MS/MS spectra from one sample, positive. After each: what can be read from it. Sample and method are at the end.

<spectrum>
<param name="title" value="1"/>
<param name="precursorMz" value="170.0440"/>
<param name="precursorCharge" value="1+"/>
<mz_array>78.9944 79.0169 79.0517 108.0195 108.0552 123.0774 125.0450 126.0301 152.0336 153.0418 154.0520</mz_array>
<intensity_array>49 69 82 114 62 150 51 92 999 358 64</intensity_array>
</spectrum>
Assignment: Ion C7H8NO4+, likely [M+H]+ of C7H7NO4; structure open. It comes off at 0.4 min.
Peak assignments: 79.0169 C5H3O+ loss of C2H5NO3; 152.0336 C7H6NO3+ loss of H2O

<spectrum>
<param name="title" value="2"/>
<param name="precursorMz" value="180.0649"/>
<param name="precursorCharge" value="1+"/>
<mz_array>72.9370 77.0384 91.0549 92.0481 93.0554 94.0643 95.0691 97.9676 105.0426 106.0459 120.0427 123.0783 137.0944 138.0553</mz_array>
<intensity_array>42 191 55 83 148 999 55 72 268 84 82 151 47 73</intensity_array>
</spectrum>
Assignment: C9H9NO3, [M+H]+: 4-Acetamidobenzoic acid or an isomer (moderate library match). CC(=O)Nc1ccc(C(=O)O)cc1. It comes off at 2.1 min.
Peak assignments: 77.0384 C6H5+ loss of C3H5NO3; 92.0481 C6H6N+ loss of C3H4O3; 94.0643 C6H8N+ loss of C3H2O3; 138.0553 C7H8NO2+ loss of C2H2O

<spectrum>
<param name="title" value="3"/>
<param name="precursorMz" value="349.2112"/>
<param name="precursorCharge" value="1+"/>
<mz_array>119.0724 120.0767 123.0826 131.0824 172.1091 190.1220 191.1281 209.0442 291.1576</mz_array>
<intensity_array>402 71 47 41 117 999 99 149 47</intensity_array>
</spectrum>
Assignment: Ion C19H29N2O4+, likely [M+H]+ of C19H28N2O4; structure open. Likely class: Carboxylic acids and derivatives. It comes off at 3.1 min.
Chance of each structure for C19H28N2O4 [M+H]+: CC(=O)C(C)NC(Cc1ccccc1)C(=O)NC(CC(C)C)C(=O)O (in silico) (0.13); something else (0.87)
Peak assignments: 131.0824 C5H11N2O2+; 190.1220 C12H16NO+ loss of C7H13NO3; 291.1576 C17H23O4+ loss of C2H6N2

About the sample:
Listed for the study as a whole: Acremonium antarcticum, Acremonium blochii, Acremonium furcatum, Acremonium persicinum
MS platform: impact HD
Preparation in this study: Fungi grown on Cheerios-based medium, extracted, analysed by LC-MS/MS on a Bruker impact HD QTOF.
Medium: Cheerios-based medium
Method: LC-MS/MS, Bruker impact HD
Project: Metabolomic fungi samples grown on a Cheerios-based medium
